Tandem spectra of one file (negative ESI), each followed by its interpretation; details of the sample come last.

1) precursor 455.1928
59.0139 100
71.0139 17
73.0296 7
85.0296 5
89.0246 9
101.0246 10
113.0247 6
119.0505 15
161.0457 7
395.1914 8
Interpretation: Ion formula C22H31O10-; adduct and structure open. (p = 0.99). CE 27.5.
Candidates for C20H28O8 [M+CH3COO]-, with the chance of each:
- Lobetyolin, CC=CC#CC#CC(O)C(C=CCCCO)OC1OC(CO)C(O)C(O)C1O, p=0.10
- Cc1cc2c(c(C)c1CCO)C(=O)C(C)C2OC1OC(CO)C(O)C(O)C1O, p=0.09
- Pteroside C, Cc1cc2c(c(C)c1CCOC1OC(CO)C(O)C(O)C1O)C(=O)C(C)C2O, p=0.05
- OCCC(O)CCC=CC#CC#CC=CCOC1OC(CO)C(O)C(O)C1O, p=0.03
- none of these, p=0.73
Fragment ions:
- 59.0139 C2H3O2-
- 71.0139 C3H3O2-
- 73.0296 C3H5O2-
- 85.0296 C4H5O2-
- 89.0246 C3H5O3-
- 101.0246 C4H5O3-
- 113.0247 C5H5O3-
- 119.0505 C8H7O-
- 161.0457 C6H9O5-

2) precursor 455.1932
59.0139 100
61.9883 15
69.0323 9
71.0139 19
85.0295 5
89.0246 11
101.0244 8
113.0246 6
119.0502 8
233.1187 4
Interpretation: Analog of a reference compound (CC(C=CC1(O)C2(C)COC1(C)CC(OC1OC(CO)C(O)C(O)C1O)C2)=CC(=O)O); mass difference +12.0000, +C. Ion C22H31O10-, neutral C22H32O10. Treat the relationship as a lead only. CE 27.5.
Fragment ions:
- 59.0139 C2H3O2-
- 71.0139 C3H3O2-
- 85.0295 C4H5O2-
- 89.0246 C3H5O3-
- 101.0244 C4H5O3-
- 113.0246 C5H5O3-
- 119.0502 C8H7O-

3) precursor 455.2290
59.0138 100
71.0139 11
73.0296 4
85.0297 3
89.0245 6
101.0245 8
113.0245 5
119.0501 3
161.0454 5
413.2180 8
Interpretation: Tentative composition C23H35O9-. (p = 0.68). CE 27.5.
Fragment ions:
- 59.0138 C2H3O2-
- 71.0139 C3H3O2-
- 73.0296 C3H5O2-
- 89.0245 C3H5O3-
- 101.0245 C4H5O3-
- 113.0245 C5H5O3-
- 161.0454 C6H9O5-
- 413.2180 C21H33O8- loss of C2H2O

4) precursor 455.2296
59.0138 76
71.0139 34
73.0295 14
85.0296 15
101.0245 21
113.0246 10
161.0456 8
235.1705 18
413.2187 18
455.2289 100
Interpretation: Likely formula C23H36O9 ([M-H]-, ion C23H35O9-). (p = 0.99). CE 27.5.
Fragment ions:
- 59.0138 C2H3O2-
- 71.0139 C3H3O2-
- 73.0295 C3H5O2-
- 85.0296 C4H5O2-
- 101.0245 C4H5O3-
- 113.0246 C5H5O3-
- 161.0456 C6H9O5-
- 235.1705 C15H23O2-
- 413.2187 C21H33O8- loss of C2H2O
- 455.2289 C23H35O9- (precursor)

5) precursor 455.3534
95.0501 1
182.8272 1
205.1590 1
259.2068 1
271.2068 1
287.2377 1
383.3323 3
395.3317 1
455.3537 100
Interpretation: Ion formula C30H47O3-; adduct and structure open. (p = 0.99). CE 27.5.
Fragment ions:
- 95.0501 C6H7O-
- 259.2068 C18H27O-
- 271.2068 C19H27O-
- 383.3323 C27H43O- loss of C3H4O2
- 395.3317 C28H43O- loss of C2H4O2
- 455.3537 C30H47O3- (precursor)

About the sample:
Source given for the study: Platycodon grandiflorus
Instrument: Q Exactive
Data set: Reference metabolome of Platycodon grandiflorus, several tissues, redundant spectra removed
